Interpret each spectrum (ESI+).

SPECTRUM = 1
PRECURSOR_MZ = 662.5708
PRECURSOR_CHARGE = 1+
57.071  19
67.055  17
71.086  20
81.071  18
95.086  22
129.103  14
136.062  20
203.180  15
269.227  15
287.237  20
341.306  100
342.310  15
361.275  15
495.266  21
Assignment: Composition C41H76NO5+; not identified further. Likely class: Glycerolipids. (p = 0.99). Retention time: 836 s.
Fragment ions: m/z 361.275 C23H37O3+; m/z 341.306 C21H41O3+; m/z 287.237 C20H31O+; m/z 269.227 C20H29+; m/z 203.180 C15H23+; m/z 95.086 C7H11+; m/z 81.071 C6H9+; m/z 71.086 C5H11+; m/z 67.055 C5H7+; m/z 57.071 C4H9+

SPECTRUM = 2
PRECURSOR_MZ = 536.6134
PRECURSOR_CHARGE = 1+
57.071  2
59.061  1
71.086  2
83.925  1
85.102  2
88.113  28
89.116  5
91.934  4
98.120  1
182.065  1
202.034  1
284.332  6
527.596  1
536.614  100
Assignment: Composition C37H78N+; not identified further. Likely class: Organonitrogen compounds. (p = 0.95). Retention time: 844 s.
Fragment ions: m/z 536.614 C37H78N+ precursor; m/z 284.332 C19H42N+; m/z 88.113 C5H14N+; m/z 85.102 C6H13+; m/z 71.086 C5H11+; m/z 57.071 C4H9+

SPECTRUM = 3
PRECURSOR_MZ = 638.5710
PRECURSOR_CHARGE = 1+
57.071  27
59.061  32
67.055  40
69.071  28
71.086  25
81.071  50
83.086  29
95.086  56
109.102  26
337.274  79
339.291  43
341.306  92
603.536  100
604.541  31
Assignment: Composition C39H76NO5+; not identified further. Likely class: Glycerolipids. (p = 1.00). Retention time: 845 s.
Fragment ions: m/z 603.536 C39H71O4+ (loss of H2O + NH3); m/z 341.306 C21H41O3+; m/z 339.291 C21H39O3+; m/z 337.274 C21H37O3+; m/z 109.102 C8H13+; m/z 95.086 C7H11+; m/z 83.086 C6H11+; m/z 81.071 C6H9+; m/z 71.086 C5H11+; m/z 69.071 C5H9+; m/z 67.055 C5H7+; m/z 57.071 C4H9+

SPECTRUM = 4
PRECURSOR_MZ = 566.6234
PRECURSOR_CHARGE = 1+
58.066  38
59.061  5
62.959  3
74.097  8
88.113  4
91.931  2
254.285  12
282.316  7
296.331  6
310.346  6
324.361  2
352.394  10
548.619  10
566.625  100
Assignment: Composition C38H80NO+; not identified further. (p = 0.95). Retention time: 883 s.
Fragment ions: m/z 566.625 C38H80NO+ precursor; m/z 548.619 C38H78N+ (loss of H2O); m/z 352.394 C24H50N+; m/z 310.346 C21H44N+; m/z 296.331 C20H42N+; m/z 282.316 C19H40N+; m/z 254.285 C17H36N+; m/z 88.113 C5H14N+; m/z 74.097 C4H12N+; m/z 58.066 C3H8N+

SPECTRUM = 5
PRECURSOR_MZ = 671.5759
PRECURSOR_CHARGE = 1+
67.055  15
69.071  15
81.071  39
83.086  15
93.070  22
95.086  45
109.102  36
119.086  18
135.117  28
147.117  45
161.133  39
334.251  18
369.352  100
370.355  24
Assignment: Composition C42H80KO3+; not identified further. This ion alone may not settle the call. (p = 0.93). Retention time: 907 s.
Fragment ions: m/z 369.352 C27H45+; m/z 161.133 C12H17+; m/z 147.117 C11H15+; m/z 135.117 C10H15+; m/z 119.086 C9H11+; m/z 109.102 C8H13+; m/z 95.086 C7H11+; m/z 93.070 C7H9+; m/z 83.086 C6H11+; m/z 81.071 C6H9+; m/z 69.071 C5H9+; m/z 67.055 C5H7+

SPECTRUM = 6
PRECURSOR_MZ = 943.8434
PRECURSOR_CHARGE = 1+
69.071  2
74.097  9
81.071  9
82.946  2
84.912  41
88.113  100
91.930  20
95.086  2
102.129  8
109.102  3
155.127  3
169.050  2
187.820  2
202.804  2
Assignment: Composition C59H111N2O6+; not identified further. This ion alone may not settle the call. (p = 0.96). Retention time: 1001 s.
Fragment ions: m/z 102.129 C6H16N+; m/z 88.113 C5H14N+; m/z 81.071 C6H9+; m/z 74.097 C4H12N+

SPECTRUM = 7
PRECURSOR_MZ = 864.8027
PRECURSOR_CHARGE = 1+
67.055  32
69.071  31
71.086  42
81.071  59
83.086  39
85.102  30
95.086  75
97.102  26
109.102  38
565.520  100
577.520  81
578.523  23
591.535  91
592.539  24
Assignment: Composition C54H106NO6+; not identified further. Likely class: Glycerolipids. (p = 1.00). Retention time: 1012 s.
Fragment ions: m/z 591.535 C38H71O4+; m/z 577.520 C37H69O4+; m/z 565.520 C36H69O4+; m/z 109.102 C8H13+; m/z 97.102 C7H13+; m/z 95.086 C7H11+; m/z 85.102 C6H13+; m/z 83.086 C6H11+; m/z 81.071 C6H9+; m/z 71.086 C5H11+; m/z 69.071 C5H9+; m/z 67.055 C5H7+

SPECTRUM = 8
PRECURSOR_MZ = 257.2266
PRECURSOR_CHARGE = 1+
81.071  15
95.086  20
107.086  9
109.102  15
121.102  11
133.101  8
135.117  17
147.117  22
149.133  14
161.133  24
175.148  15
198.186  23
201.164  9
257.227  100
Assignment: Composition C19H29+; not identified further. Likely class: Steroids and steroid derivatives. (p = 1.00). Retention time: 1015 s.
Possible structures (probability): Androstane-3,17-diol, CC12CCC3C(CCC4CC(O)CCC43C)C1CCC2O as [M+H-2H2O]+: 0.17; CC12CCCC1C1CC=C3CC(O)CCC3(C)C1CC2 as [M+H-H2O]+: 0.09; CC12CCCC=C1CCC1C2CCC2(C)C(O)CCC12 as [M+H-H2O]+: 0.09; other: 0.65
Fragment ions: m/z 257.227 C19H29+ precursor; m/z 201.164 C15H21+ (loss of C4H8); m/z 175.148 C13H19+ (loss of C6H10); m/z 161.133 C12H17+ (loss of C7H12); m/z 149.133 C11H17+; m/z 147.117 C11H15+; m/z 135.117 C10H15+; m/z 133.101 C10H13+; m/z 121.102 C9H13+; m/z 109.102 C8H13+; m/z 107.086 C8H11+; m/z 95.086 C7H11+; m/z 81.071 C6H9+

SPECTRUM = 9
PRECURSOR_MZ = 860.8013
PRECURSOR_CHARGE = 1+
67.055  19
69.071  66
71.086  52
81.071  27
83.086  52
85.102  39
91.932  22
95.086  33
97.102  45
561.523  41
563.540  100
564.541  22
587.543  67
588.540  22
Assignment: Composition C55H106NO5+; not identified further. Likely class: Glycerolipids. (p = 0.99). Retention time: 1017 s.
Fragment ions: m/z 588.540 C38H70NO3+; m/z 587.543 C39H71O3+; m/z 563.540 C37H71O3+; m/z 561.523 C37H69O3+; m/z 97.102 C7H13+; m/z 95.086 C7H11+; m/z 85.102 C6H13+; m/z 83.086 C6H11+; m/z 81.071 C6H9+; m/z 71.086 C5H11+; m/z 69.071 C5H9+; m/z 67.055 C5H7+

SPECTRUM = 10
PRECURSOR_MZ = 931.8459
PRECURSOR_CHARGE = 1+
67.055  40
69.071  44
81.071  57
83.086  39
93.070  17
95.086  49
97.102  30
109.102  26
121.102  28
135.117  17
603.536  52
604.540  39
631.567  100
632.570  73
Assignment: Composition C58H111N2O6+; not identified further. This ion alone may not settle the call. (p = 0.97). Retention time: 1019 s.
Fragment ions: m/z 632.570 C40H74NO4+; m/z 135.117 C10H15+; m/z 121.102 C9H13+; m/z 109.102 C8H13+; m/z 97.102 C7H13+; m/z 95.086 C7H11+; m/z 93.070 C7H9+; m/z 83.086 C6H11+; m/z 81.071 C6H9+; m/z 69.071 C5H9+; m/z 67.055 C5H7+

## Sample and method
Organism or sample type: Homo sapiens
MS platform: Q-Exactive
Preparation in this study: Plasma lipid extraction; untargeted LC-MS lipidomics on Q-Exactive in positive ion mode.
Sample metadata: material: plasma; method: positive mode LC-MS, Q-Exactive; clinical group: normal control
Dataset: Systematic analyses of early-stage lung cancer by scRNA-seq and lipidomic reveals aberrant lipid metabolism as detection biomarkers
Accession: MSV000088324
